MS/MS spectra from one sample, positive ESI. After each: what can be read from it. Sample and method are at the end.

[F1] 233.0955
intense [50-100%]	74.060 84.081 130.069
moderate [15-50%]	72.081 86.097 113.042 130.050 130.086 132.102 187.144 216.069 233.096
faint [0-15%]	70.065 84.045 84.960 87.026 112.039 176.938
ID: Likely formula C9H16N2O3S ([M+H]+, ion C9H17N2O3S+). Class: Carboxylic acids and derivatives. Confidence 0.82. tR 1.1 min.
Peak formulas, by exact mass: 233.096 precursor; 216.069 C9H14NO3S+ loss of NH3; 132.102 C6H14NO2+; 130.086 C6H12NO2+; 130.069 C6H12NS+; 130.050 C5H8NO3+; 113.042 C6H9S+; 112.039 C5H6NO2+; 87.026 C4H7S+; 86.097 C5H12N+; 84.081 C5H10N+; 84.045 C4H6NO+; 74.060 C3H8NO+; 72.081 C4H10N+; 70.065 C4H8N+

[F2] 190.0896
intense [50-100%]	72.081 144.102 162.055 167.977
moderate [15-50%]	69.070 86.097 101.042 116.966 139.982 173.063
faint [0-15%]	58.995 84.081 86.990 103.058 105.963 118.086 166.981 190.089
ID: Likely formula C8H15NO2S ([M+H]+, ion C8H16NO2S+). Class: Carboxylic acids and derivatives. Confidence 0.96. tR 1.3 min.
Peak formulas, by exact mass: 190.089 precursor; 173.063 C8H13O2S+ loss of NH3; 144.102 C7H14NO2+ loss of CH2S; 118.086 C5H12NO2+ loss of C3H4S; 103.058 C5H11S+ loss of C3H5NO2; 101.042 C5H9S+ loss of C3H7NO2; 86.990 C3H3OS+; 86.097 C5H12N+; 84.081 C5H10N+; 72.081 C4H10N+; 69.070 C5H9+; 58.995 C2H3S+
Structure candidates for C8H15NO2S [M+H]+, most likely first: 2-butyl-1,3-thiazolidine-4-carboxylic acid, CCCCC1NC(C(=O)O)CS1 (10%); 2-(2-methylpropyl)-1,3-thiazolidine-4-carboxylic acid, CC(C)CC1NC(C(=O)O)CS1 (8%); none of these (82%)

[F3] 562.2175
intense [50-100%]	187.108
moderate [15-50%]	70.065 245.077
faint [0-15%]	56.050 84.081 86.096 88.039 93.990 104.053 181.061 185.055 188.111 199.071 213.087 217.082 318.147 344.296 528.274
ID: Likely formula C22H35N5O10S ([M+H]+, ion C22H36N5O10S+). Class: Polypeptides. Confidence 0.99. tR 1.1 min.
Peak formulas, by exact mass: 245.077 C9H13N2O6+; 217.082 C8H13N2O5+; 187.108 C8H15N2O3+; 181.061 C8H9N2O3+; 104.053 C4H10NS+; 70.065 C4H8N+
Structure candidates for C22H35N5O10S [M+H]+, most likely first: CSCCC(NC(=O)C(CCC(=O)O)NC(=O)C(N)CC(=O)O)C(=O)N1CCCC1C(=O)NC(C)C(=O)O (in silico) (16%); none of these (84%)

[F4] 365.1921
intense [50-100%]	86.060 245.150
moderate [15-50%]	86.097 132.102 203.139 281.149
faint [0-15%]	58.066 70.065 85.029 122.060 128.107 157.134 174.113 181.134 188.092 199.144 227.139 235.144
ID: Likely formula C15H28N2O8 ([M+H]+, ion C15H29N2O8+). Class: Carboxylic acids and derivatives. Confidence 0.95. tR 1.1 min.
Peak formulas, by exact mass: 281.149 C14H21N2O4+ loss of CH8O4; 245.150 C11H21N2O4+; 235.144 C13H19N2O2+; 227.139 C11H19N2O3+; 203.139 C9H19N2O3+; 199.144 C10H19N2O2+; 188.092 C8H14NO4+; 181.134 C10H17N2O+; 174.113 C8H16NO3+; 157.134 C8H17N2O+; 132.102 C6H14NO2+; 128.107 C7H14NO+; 122.060 C7H8NO+; 86.097 C5H12N+; 86.060 C4H8NO+; 85.029 C4H5O2+; 70.065 C4H8N+; 58.066 C3H8N+

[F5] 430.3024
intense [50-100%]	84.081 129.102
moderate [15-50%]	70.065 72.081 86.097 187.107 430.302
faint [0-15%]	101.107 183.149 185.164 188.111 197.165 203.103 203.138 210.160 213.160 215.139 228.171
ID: Likely formula C20H39N5O5 ([M+H]+, ion C20H40N5O5+). Confidence 0.94. tR 1.1 min.
Peak formulas, by exact mass: 430.302 precursor; 228.171 C11H22N3O2+; 215.139 C10H19N2O3+; 213.160 C11H21N2O2+; 210.160 C11H20N3O+; 203.138 C9H19N2O3+; 203.103 C8H15N2O4+; 197.165 C11H21N2O+; 187.107 C8H15N2O3+; 185.164 C10H21N2O+; 183.149 C10H19N2O+; 129.102 C6H13N2O+; 101.107 C5H13N2+; 86.097 C5H12N+; 84.081 C5H10N+; 72.081 C4H10N+; 70.065 C4H8N+

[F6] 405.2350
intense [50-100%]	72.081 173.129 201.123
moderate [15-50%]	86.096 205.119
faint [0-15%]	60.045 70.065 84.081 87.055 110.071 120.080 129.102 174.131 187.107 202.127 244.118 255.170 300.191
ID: Likely formula C17H32N4O7 ([M+H]+, ion C17H33N4O7+). Class: Polypeptides. Confidence 0.97. tR 1.2 min.
Peak formulas, by exact mass: 300.191 C14H26N3O4+; 244.118 C11H18NO5+; 205.119 C8H17N2O4+; 201.123 C9H17N2O3+; 173.129 C8H17N2O2+; 120.080 C8H10N+; 110.071 C5H8N3+; 87.055 C3H7N2O+; 86.096 C5H12N+; 84.081 C5H10N+; 72.081 C4H10N+; 70.065 C4H8N+
Structure candidates for C17H32N4O7 [M+H]+, most likely first: CC(C)CC(NC(=O)C(N)CO)C(=O)NC(C(=O)NC(CO)C(=O)O)C(C)C (in silico) (11%); none of these (89%)

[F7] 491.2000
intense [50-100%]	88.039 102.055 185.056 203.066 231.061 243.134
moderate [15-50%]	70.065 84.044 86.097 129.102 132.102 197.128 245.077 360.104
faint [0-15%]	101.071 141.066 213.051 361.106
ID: Likely formula C19H30N4O11 ([M+H]+, ion C19H31N4O11+). Class: Polypeptides. Confidence 0.99. tR 1.2 min.
Peak formulas, by exact mass: 360.104 C13H18N3O9+; 245.077 C9H13N2O6+; 243.134 C11H19N2O4+; 231.061 C8H11N2O6+; 213.051 C8H9N2O5+; 203.066 C7H11N2O5+; 197.128 C10H17N2O2+; 185.056 C7H9N2O4+; 141.066 C6H9N2O2+; 132.102 C6H14NO2+; 129.102 C6H13N2O+; 102.055 C4H8NO2+; 101.071 C4H9N2O+; 88.039 C3H6NO2+; 86.097 C5H12N+; 84.044 C4H6NO+; 70.065 C4H8N+
Structure candidates for C19H30N4O11 [M+H]+, most likely first: CC(C)CC(NC(=O)C(CCC(=O)O)NC(=O)C(CC(=O)O)NC(=O)C(N)CC(=O)O)C(=O)O (in silico) (7%); CCC(C)C(NC(=O)C(CCC(=O)O)NC(=O)C(CC(=O)O)NC(=O)C(N)CC(=O)O)C(=O)O (in silico) (5%); none of these (88%)

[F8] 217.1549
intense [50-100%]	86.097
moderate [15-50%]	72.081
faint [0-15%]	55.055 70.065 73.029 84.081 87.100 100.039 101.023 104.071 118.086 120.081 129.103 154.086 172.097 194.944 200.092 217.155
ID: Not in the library, but it fragments like H-Leu-Ile-OH (CCC(C)C(NC(=O)C(N)CC(C)C)C(=O)O) offset by -28.0313 = -C2H4. 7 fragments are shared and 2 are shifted. That gives C10H20N2O3 ([M+H]+). The formula is firmer than the structure. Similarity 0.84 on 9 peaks. tR 1.1 min.
Peak formulas, by exact mass: 217.155 precursor; 129.103 C6H13N2O+ loss of C4H8O2; 120.081 C8H10N+ loss of C2H11NO3; 118.086 C5H12NO2+ loss of C5H9NO; 104.071 C4H10NO2+; 86.097 C5H12N+; 84.081 C5H10N+; 72.081 C4H10N+; 70.065 C4H8N+; 55.055 C4H7+

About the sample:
Sample origin: Homo sapiens
MS platform: Q Exactive
Preparation in this study: Stool (about 30 mg) extracted; C18 reversed-phase LC-MS/MS, positive mode, Q Exactive; 5 µL injection.
Material: feces
Method: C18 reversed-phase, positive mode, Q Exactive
Clinical group: inflammatory bowel disease
Study: SEED - Hyperbaric
Keywords: stool
